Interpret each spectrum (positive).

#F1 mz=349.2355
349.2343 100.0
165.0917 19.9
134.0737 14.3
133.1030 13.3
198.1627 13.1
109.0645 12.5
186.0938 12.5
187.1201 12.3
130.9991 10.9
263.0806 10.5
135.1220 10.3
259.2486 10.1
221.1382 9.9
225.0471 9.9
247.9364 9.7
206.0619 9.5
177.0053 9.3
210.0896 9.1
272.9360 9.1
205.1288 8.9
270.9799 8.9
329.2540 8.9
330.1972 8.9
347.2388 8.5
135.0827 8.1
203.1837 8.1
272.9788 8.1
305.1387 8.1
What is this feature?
Not annotated. RT = 7.0 min

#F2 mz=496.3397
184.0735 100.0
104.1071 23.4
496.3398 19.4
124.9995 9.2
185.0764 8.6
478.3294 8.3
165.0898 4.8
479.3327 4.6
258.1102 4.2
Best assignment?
Lipid: LPC 16:0 (C24H50NO7P, [M+H]+). RT = 7.1 min.
Assigned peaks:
- 104.1071 = C5H14NO+
- 124.9995 = C2H6O4P+
- 165.0898 = C10H13O2+
- 184.0735 = C5H15NO4P+
- 478.3294 = C24H49NO6P+
- 496.3398 = precursor

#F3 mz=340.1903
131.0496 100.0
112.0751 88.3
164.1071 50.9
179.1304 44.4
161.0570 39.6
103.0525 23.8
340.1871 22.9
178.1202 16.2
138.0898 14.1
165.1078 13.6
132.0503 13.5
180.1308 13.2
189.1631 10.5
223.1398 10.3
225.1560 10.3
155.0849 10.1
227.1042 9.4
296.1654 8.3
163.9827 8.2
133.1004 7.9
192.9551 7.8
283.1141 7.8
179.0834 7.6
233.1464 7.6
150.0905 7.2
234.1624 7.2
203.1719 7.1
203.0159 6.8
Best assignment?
The ion is C21H26NO3+. Class: Benzodioxoles. RT = 7.2 min.
Assigned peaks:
- 103.0525 = C8H7+
- 112.0751 = C6H10NO+
- 131.0496 = C9H7O+
- 133.1004 = C10H13+
- 138.0898 = C8H12NO+
- 150.0905 = C9H12NO+
- 155.0849 = C12H11+
- 164.1071 = C10H14NO+
- 189.1631 = C14H21+
- 227.1042 = C15H15O2+
- 296.1654 = C19H22NO2+
- 340.1871 = precursor

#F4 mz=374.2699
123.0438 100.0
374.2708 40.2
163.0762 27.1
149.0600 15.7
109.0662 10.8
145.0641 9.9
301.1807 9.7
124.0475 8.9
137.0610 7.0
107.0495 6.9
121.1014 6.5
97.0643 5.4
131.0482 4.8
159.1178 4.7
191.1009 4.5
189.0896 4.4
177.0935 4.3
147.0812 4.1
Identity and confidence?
The ion is C23H36NO3+. Class: Phenols. RT = 7.3 min.
Assigned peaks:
- 97.0643 = C6H9O+
- 107.0495 = C7H7O+
- 109.0662 = C7H9O+
- 121.1014 = C9H13+
- 123.0438 = C7H7O2+
- 131.0482 = C9H7O+
- 137.0610 = C8H9O2+
- 145.0641 = C10H9O+
- 147.0812 = C10H11O+
- 149.0600 = C9H9O2+
- 159.1178 = C12H15+
- 163.0762 = C10H11O2+
- 189.0896 = C12H13O2+
- 301.1807 = C19H25O3+
- 374.2708 = precursor

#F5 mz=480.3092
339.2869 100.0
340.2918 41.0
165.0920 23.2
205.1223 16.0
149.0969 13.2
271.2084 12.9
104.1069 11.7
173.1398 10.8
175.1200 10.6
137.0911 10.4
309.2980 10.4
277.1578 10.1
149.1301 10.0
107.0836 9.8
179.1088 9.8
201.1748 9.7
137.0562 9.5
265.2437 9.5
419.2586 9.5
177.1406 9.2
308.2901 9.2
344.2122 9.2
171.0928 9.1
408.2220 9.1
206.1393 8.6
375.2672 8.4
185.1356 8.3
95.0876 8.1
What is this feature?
Fragments are those of a lysophosphatidylethanolamine. Mass fits LPE 18:1, C23H46NO7P, as [M+H]+. RT = 7.3 min.
Assigned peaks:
- 149.0969 = C10H13O+
- 165.0920 = C10H13O2+
- 205.1223 = C13H17O2+
- 206.1393 = C9H20NO4+
- 277.1578 = C13H26O4P+
- 339.2869 = C21H39O3+
- 375.2672 = C20H40O4P+
- 419.2586 = C21H40O6P+

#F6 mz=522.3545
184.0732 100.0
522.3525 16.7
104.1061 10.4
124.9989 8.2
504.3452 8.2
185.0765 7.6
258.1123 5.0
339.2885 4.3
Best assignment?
LPC 18:1, C26H52NO7P, [M+H]+; lysophosphatidylcholine by its class-specific fragments. RT = 7.3 min.
Assigned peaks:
- 104.1061 = C5H14NO+
- 124.9989 = C2H6O4P+
- 184.0732 = C5H15NO4P+
- 339.2885 = C21H39O3+
- 504.3452 = C26H51NO6P+
- 522.3525 = precursor

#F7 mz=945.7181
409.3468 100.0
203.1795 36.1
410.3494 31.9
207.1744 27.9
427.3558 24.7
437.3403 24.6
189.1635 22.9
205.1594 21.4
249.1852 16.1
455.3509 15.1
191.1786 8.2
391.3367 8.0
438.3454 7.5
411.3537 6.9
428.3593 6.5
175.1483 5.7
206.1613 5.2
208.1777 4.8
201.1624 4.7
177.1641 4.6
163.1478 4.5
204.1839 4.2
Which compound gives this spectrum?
The ion is C60H97O8+. RT = 7.4 min.
Chance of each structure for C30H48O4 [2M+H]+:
- 0.30 Maslinic acid, CC1(C)CCC2(C(=O)O)CCC3(C)C(=CCC4C5(C)CC(O)C(O)C(C)(C)C5CCC43C)C2C1
- 0.24 Corosolic acid, CC1CCC2(C(=O)O)CCC3(C)C(=CCC4C5(C)CC(O)C(O)C(C)(C)C5CCC43C)C2C1C
- 0.46 something else
Assigned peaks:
- 163.1478 = C12H19+
- 175.1483 = C13H19+
- 177.1641 = C13H21+
- 189.1635 = C14H21+
- 191.1786 = C14H23+
- 201.1624 = C15H21+
- 203.1795 = C15H23+
- 205.1594 = C14H21O+
- 207.1744 = C14H23O+
- 249.1852 = C16H25O2+
- 391.3367 = C29H43+
- 409.3468 = C29H45O+
- 427.3558 = C29H47O2+
- 437.3403 = C30H45O2+
- 455.3509 = C30H47O3+

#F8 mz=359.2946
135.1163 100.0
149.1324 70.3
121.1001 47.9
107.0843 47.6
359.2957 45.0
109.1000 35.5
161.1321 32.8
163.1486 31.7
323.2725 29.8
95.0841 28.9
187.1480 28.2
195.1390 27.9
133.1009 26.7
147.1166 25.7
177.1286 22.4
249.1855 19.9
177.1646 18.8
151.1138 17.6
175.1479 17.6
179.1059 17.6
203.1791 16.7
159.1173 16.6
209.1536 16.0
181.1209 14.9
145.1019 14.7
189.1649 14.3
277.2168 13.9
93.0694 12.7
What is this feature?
Neutral formula C24H40O3 ([M+H-H2O]+); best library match Lithocholic acid, SMILES CC(CCC(=O)O)C1CCC2C3CCC4CC(O)CCC4(C)C3CCC12C. (Steroids and steroid derivatives). RT = 7.5 min.
Assigned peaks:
- 95.0841 = C7H11+
- 107.0843 = C8H11+
- 109.1000 = C8H13+
- 121.1001 = C9H13+
- 133.1009 = C10H13+
- 135.1163 = C10H15+
- 145.1019 = C11H13+
- 147.1166 = C11H15+
- 149.1324 = C11H17+
- 159.1173 = C12H15+
- 161.1321 = C12H17+
- 163.1486 = C12H19+
- 175.1479 = C13H19+
- 177.1286 = C12H17O+
- 177.1646 = C13H21+
- 181.1209 = C11H17O2+
- 187.1480 = C14H19+
- 189.1649 = C14H21+
- 195.1390 = C12H19O2+
- 203.1791 = C15H23+
- 209.1536 = C13H21O2+
- 249.1855 = C16H25O2+
- 277.2168 = C18H29O2+
- 323.2725 = C24H35+
- 359.2957 = precursor

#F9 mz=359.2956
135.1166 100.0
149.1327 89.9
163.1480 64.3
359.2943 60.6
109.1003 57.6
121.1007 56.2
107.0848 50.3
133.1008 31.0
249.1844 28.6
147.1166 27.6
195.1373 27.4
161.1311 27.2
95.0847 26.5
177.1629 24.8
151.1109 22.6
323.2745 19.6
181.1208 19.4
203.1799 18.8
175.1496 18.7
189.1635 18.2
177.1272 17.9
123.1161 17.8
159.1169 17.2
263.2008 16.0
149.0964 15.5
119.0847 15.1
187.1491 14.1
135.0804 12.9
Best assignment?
The ion is C24H39O2+. Class: Steroids and steroid derivatives. RT = 7.7 min.
Assigned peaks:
- 95.0847 = C7H11+
- 107.0848 = C8H11+
- 109.1003 = C8H13+
- 119.0847 = C9H11+
- 121.1007 = C9H13+
- 123.1161 = C9H15+
- 133.1008 = C10H13+
- 135.0804 = C9H11O+
- 135.1166 = C10H15+
- 147.1166 = C11H15+
- 149.0964 = C10H13O+
- 149.1327 = C11H17+
- 151.1109 = C10H15O+
- 159.1169 = C12H15+
- 161.1311 = C12H17+
- 163.1480 = C12H19+
- 175.1496 = C13H19+
- 177.1272 = C12H17O+
- 177.1629 = C13H21+
- 181.1208 = C11H17O2+
- 187.1491 = C14H19+
- 189.1635 = C14H21+
- 195.1373 = C12H19O2+
- 203.1799 = C15H23+
- 249.1844 = C16H25O2+
- 263.2008 = C17H27O2+
- 323.2745 = C24H35+
- 359.2943 = precursor

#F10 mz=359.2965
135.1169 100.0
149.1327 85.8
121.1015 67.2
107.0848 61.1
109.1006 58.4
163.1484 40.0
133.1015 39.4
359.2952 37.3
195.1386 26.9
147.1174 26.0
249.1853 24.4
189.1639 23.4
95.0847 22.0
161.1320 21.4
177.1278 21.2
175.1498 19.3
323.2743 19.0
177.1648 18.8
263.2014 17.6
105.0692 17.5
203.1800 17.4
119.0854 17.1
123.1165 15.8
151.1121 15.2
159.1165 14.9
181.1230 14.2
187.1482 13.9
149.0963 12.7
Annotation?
The ion is C24H39O2+. Class: Steroids and steroid derivatives. RT = 7.7 min.
Assigned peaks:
- 95.0847 = C7H11+
- 105.0692 = C8H9+
- 107.0848 = C8H11+
- 109.1006 = C8H13+
- 119.0854 = C9H11+
- 121.1015 = C9H13+
- 123.1165 = C9H15+
- 133.1015 = C10H13+
- 135.1169 = C10H15+
- 147.1174 = C11H15+
- 149.0963 = C10H13O+
- 149.1327 = C11H17+
- 151.1121 = C10H15O+
- 159.1165 = C12H15+
- 161.1320 = C12H17+
- 163.1484 = C12H19+
- 177.1278 = C12H17O+
- 177.1648 = C13H21+
- 181.1230 = C11H17O2+
- 187.1482 = C14H19+
- 189.1639 = C14H21+
- 195.1386 = C12H19O2+
- 203.1800 = C15H23+
- 249.1853 = C16H25O2+
- 263.2014 = C17H27O2+
- 323.2743 = C24H35+
- 359.2952 = precursor

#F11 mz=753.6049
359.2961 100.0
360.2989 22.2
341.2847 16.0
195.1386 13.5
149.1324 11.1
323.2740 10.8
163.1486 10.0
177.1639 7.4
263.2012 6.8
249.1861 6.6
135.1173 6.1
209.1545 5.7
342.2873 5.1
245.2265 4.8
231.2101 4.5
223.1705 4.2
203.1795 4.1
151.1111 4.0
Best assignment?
The ion is C48H81O6+. Class: Steroids and steroid derivatives. RT = 7.7 min.
Assigned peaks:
- 135.1173 = C10H15+
- 149.1324 = C11H17+
- 151.1111 = C10H15O+
- 163.1486 = C12H19+
- 177.1639 = C13H21+
- 195.1386 = C12H19O2+
- 203.1795 = C15H23+
- 209.1545 = C13H21O2+
- 223.1705 = C14H23O2+
- 231.2101 = C17H27+
- 245.2265 = C18H29+
- 249.1861 = C16H25O2+
- 263.2012 = C17H27O2+
- 323.2740 = C24H35+
- 341.2847 = C24H37O+
- 359.2961 = C24H39O2+

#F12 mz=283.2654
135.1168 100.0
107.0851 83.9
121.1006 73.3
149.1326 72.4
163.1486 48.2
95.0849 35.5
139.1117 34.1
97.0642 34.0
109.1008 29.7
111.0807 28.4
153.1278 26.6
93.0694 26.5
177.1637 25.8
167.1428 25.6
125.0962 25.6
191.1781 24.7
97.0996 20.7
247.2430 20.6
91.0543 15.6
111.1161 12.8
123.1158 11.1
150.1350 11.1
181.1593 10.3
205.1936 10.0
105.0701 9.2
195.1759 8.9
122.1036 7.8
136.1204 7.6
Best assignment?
C18H34O2, [M+H]+: FA 18:1 or an isomer (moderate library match). RT = 8.1 min.
Assigned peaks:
- 91.0543 = C7H7+
- 95.0849 = C7H11+
- 97.0642 = C6H9O+
- 97.0996 = C7H13+
- 107.0851 = C8H11+
- 109.1008 = C8H13+
- 111.0807 = C7H11O+
- 111.1161 = C8H15+
- 121.1006 = C9H13+
- 123.1158 = C9H15+
- 125.0962 = C8H13O+
- 135.1168 = C10H15+
- 139.1117 = C9H15O+
- 149.1326 = C11H17+
- 153.1278 = C10H17O+
- 167.1428 = C11H19O+
- 181.1593 = C12H21O+
- 195.1759 = C13H23O+
- 205.1936 = C15H25+
- 247.2430 = C18H31+

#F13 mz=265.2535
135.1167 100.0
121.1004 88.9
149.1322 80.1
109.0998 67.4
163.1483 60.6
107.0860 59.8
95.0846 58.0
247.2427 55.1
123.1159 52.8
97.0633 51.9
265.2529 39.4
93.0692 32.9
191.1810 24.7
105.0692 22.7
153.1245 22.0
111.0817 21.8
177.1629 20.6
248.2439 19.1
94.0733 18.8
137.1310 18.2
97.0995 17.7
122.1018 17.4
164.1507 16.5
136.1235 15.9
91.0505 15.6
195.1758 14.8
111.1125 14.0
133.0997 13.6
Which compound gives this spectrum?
Best ion formula, uncertain: C18H33O+. RT = 8.1 min.
Assigned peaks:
- 93.0692 = C7H9+
- 95.0846 = C7H11+
- 97.0633 = C6H9O+
- 97.0995 = C7H13+
- 105.0692 = C8H9+
- 107.0860 = C8H11+
- 109.0998 = C8H13+
- 111.0817 = C7H11O+
- 121.1004 = C9H13+
- 123.1159 = C9H15+
- 133.0997 = C10H13+
- 135.1167 = C10H15+
- 137.1310 = C10H17+
- 149.1322 = C11H17+
- 163.1483 = C12H19+
- 177.1629 = C13H21+
- 191.1810 = C14H23+
- 195.1758 = C13H23O+
- 247.2427 = C18H31+
- 265.2529 = precursor

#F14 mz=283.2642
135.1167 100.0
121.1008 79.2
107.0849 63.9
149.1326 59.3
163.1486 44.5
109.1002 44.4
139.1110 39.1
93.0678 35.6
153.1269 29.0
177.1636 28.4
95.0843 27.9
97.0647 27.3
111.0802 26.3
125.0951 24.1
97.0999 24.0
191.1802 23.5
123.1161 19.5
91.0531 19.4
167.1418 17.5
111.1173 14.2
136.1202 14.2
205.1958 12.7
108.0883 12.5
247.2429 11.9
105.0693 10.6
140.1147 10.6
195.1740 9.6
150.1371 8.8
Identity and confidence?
Best ion formula, uncertain: C18H35O2+. Another ion of the same compound would help confirm this. RT = 8.3 min.
Assigned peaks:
- 91.0531 = C7H7+
- 95.0843 = C7H11+
- 97.0647 = C6H9O+
- 97.0999 = C7H13+
- 105.0693 = C8H9+
- 107.0849 = C8H11+
- 109.1002 = C8H13+
- 111.0802 = C7H11O+
- 111.1173 = C8H15+
- 121.1008 = C9H13+
- 123.1161 = C9H15+
- 125.0951 = C8H13O+
- 135.1167 = C10H15+
- 139.1110 = C9H15O+
- 149.1326 = C11H17+
- 153.1269 = C10H17O+
- 167.1418 = C11H19O+
- 195.1740 = C13H23O+
- 205.1958 = C15H25+
- 247.2429 = C18H31+

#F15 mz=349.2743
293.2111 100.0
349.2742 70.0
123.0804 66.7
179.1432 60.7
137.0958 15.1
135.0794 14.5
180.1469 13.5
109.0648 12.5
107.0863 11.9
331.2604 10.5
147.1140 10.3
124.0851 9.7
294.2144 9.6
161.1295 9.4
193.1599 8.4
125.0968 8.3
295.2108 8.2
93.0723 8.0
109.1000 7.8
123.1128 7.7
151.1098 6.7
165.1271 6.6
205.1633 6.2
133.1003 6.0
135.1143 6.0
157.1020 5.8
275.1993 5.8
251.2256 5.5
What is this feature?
The ion is C22H37O3+. RT = 8.4 min.
Assigned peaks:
- 107.0863 = C8H11+
- 109.0648 = C7H9O+
- 109.1000 = C8H13+
- 123.0804 = C8H11O+
- 125.0968 = C8H13O+
- 133.1003 = C10H13+
- 135.0794 = C9H11O+
- 137.0958 = C9H13O+
- 157.1020 = C12H13+
- 165.1271 = C11H17O+
- 179.1432 = C12H19O+
- 193.1599 = C13H21O+
- 275.1993 = C18H27O2+
- 293.2111 = C18H29O3+
- 331.2604 = C22H35O2+
- 349.2742 = precursor

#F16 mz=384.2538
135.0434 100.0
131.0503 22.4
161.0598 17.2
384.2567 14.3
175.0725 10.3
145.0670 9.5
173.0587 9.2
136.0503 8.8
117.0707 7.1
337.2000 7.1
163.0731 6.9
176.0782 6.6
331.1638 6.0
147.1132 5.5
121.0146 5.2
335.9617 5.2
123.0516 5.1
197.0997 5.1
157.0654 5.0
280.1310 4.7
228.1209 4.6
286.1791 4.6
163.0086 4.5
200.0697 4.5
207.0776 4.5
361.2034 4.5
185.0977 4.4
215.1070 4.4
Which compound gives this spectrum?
The ion is C24H34NO3+. Class: Benzodioxoles. RT = 8.8 min.
Assigned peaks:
- 117.0707 = C9H9+
- 131.0503 = C9H7O+
- 135.0434 = C8H7O2+
- 157.0654 = C11H9O+
- 161.0598 = C10H9O2+
- 173.0587 = C11H9O2+
- 185.0977 = C13H13O+
- 200.0697 = C12H10NO2+
- 215.1070 = C14H15O2+
- 286.1791 = C18H24NO2+
- 384.2567 = precursor

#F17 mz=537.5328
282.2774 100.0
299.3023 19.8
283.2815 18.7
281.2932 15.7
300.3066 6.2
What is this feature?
Likely formula C34H68N2O2 ([M+H]+, ion C34H69N2O2+). Class: Fatty Acyls. RT = 13.4 min.
Chance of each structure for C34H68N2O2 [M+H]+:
- 0.38 N-[2-(hexadecanoylamino)ethyl]hexadecanamide, CCCCCCCCCCCCCCCC(=O)NCCNC(=O)CCCCCCCCCCCCCCC
- 0.62 something else
Assigned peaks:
- 281.2932 = C18H37N2+
- 282.2774 = C18H36NO+
- 299.3023 = C18H39N2O+

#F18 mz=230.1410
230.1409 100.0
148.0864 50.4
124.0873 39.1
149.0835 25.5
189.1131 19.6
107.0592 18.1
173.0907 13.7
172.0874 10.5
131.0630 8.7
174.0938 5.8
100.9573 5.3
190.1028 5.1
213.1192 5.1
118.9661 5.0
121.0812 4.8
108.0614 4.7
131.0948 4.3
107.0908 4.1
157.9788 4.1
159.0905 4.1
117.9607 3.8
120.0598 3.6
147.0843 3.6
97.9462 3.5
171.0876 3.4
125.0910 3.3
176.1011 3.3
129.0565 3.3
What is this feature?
The ion is C12H16N5+. Class: Diazines. RT = 16.5 min.
Assigned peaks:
- 107.0592 = C6H7N2+
- 124.0873 = C6H10N3+
- 148.0864 = C8H10N3+
- 149.0835 = C7H9N4+
- 159.0905 = C10H11N2+
- 172.0874 = C10H10N3+
- 189.1131 = C10H13N4+
- 230.1409 = precursor

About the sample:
Organism or sample type: Homo sapiens
MS platform: maXis
Study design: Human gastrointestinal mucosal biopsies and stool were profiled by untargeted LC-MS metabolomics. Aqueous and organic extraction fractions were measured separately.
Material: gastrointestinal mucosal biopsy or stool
Method: organic extract, maXis
Study: Human dataset
